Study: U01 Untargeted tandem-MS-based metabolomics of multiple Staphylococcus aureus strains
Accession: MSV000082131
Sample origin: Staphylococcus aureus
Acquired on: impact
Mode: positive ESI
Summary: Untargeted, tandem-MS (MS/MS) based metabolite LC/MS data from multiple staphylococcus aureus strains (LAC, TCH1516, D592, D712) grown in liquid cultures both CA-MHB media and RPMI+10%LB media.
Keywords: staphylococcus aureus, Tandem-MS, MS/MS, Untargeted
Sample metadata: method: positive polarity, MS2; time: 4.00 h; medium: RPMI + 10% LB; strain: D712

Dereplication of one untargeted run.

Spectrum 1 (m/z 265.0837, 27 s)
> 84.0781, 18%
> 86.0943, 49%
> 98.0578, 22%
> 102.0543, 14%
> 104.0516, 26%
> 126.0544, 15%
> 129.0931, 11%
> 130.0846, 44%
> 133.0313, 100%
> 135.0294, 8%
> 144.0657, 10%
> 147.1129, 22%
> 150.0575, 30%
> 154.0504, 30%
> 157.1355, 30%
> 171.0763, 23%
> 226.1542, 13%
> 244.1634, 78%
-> Likely formula C9H16N2O5S ([M+H]+, ion C9H17N2O5S+). Estimated probability 0.90.
Candidates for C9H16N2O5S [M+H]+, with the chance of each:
  0.13 CSCCC(NC(=O)CC(N)C(=O)O)C(=O)O
  0.87 something else
Peak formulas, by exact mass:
  102.0543 = C4H8NO2+
  104.0516 = C4H10NS+
  126.0544 = C6H8NO2+
  130.0846 = C6H12NO2+
  133.0313 = C5H9O2S+
  135.0294 = C4H7O5+
  144.0657 = C6H10NO3+
  147.1129 = C6H15N2O2+
  150.0575 = C5H12NO2S+
  154.0504 = C7H8NO3+
  171.0763 = C7H11N2O3+

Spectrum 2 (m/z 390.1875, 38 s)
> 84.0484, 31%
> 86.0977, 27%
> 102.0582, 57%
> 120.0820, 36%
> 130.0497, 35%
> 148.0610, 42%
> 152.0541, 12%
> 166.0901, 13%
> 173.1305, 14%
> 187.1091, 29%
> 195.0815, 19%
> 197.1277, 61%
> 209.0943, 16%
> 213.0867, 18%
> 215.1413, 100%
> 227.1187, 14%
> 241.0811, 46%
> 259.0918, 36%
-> Likely formula C16H27N3O8 ([M+H]+, ion C16H28N3O8+). Estimated probability 0.93.
Candidates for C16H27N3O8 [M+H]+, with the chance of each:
  0.13 Glu-Leu-Glu, CC(C)CC(NC(=O)C(N)CCC(=O)O)C(=O)NC(CCC(=O)O)C(=O)O
  0.87 something else
Peak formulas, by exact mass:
  130.0497 = C5H8NO3+
  148.0610 = C5H10NO4+
  152.0541 = C4H10NO5+
  173.1305 = C13H17+
  197.1277 = C10H17N2O2+
  209.0943 = C15H13O+
  213.0867 = C9H13N2O4+
  215.1413 = C15H19O+
  227.1187 = C14H15N2O+
  241.0811 = C10H13N2O5+
  259.0918 = C10H15N2O6+

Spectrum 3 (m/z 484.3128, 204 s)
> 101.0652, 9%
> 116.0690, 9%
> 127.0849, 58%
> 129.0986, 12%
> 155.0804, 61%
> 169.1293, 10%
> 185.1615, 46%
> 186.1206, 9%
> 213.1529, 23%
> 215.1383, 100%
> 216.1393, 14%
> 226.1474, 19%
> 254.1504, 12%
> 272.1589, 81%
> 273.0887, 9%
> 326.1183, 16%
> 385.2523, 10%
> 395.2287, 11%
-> Likely formula C23H41N5O6 ([M+H]+, ion C23H42N5O6+). Class: Polypeptides. Estimated probability 0.94.
Candidates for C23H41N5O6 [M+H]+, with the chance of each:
  0.21 CC(C)CC(NC(=O)C(N)C(C)C)C(=O)NCC(=O)N1CCCC1C(=O)NC(C(=O)O)C(C)C
  0.06 CCC(C)C(NC(=O)C(N)C(C)C)C(=O)NCC(=O)N1CCCC1C(=O)NC(C(=O)O)C(C)C (in silico)
  0.03 CCC(C)C(N)C(=O)NC(C(=O)NCC(=O)N1CCCC1C(=O)NC(C(=O)O)C(C)C)C(C)C (in silico)
  0.70 something else
Peak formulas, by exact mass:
  155.0804 = C7H11N2O2+
  215.1383 = C10H19N2O3+
  272.1589 = C12H22N3O4+
  395.2287 = C19H31N4O5+

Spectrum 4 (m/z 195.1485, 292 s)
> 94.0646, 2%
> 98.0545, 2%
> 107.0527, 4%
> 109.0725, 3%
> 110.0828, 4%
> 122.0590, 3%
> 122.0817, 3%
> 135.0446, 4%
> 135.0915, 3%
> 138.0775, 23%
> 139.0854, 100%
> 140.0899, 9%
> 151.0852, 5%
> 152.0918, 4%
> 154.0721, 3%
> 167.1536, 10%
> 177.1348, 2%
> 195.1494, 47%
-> Composition C11H19N2O+; not identified further. Estimated probability 1.00.
Peak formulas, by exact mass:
  139.0854 = C7H11N2O+
  151.0852 = C8H11N2O+
  167.1536 = C10H19N2+
  195.1494 = C11H19N2O+ precursor

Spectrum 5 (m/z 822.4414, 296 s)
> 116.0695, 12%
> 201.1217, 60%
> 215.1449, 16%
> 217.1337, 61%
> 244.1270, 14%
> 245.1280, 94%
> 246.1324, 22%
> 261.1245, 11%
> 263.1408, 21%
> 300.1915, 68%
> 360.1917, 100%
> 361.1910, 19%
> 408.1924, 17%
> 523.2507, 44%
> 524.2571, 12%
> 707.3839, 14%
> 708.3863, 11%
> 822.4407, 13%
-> Likely formula C42H59N7O10 ([M+H]+, ion C42H60N7O10+). Estimated probability 0.92.
Candidates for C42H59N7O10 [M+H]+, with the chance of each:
  0.08 CC(C)CC(NC(=O)C(N)CO)C(=O)NC(C(=O)NC(Cc1ccc(O)cc1)C(=O)N1CCCC1C(=O)NC(Cc1ccccc1)C(=O)N1CCCC1C(=O)O)C(C)C (in silico)
  0.03 CCC(C)C(NC(=O)C(N)CO)C(=O)NC(C(=O)NC(Cc1ccc(O)cc1)C(=O)N1CCCC1C(=O)NC(Cc1ccccc1)C(=O)N1CCCC1C(=O)O)C(C)C (in silico)
  0.89 something else
Peak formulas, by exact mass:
  116.0695 = C5H10NO2+
  201.1217 = C9H17N2O3+
  217.1337 = C13H17N2O+
  244.1270 = C10H18N3O4+
  245.1280 = C14H17N2O2+
  263.1408 = C19H19O+
  822.4407 = C42H60N7O10+ precursor

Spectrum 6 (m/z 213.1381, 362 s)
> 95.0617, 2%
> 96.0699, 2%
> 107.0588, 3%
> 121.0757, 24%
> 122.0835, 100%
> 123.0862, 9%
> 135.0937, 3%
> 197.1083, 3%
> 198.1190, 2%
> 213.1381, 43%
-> Likely formula C14H16N2 ([M+H]+, ion C14H17N2+). Estimated probability 1.00.
Candidates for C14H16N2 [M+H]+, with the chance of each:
  0.09 3,5-dimethyl-2-(2-phenylethyl)pyrazine, Cc1cnc(CCc2ccccc2)c(C)n1
  0.03 2,5-dimethyl-3-(2-phenylethyl)pyrazine, Cc1cnc(C)c(CCc2ccccc2)n1 (in silico)
  0.88 something else
Peak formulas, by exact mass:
  121.0757 = C7H9N2+
  213.1381 = C14H17N2+ precursor
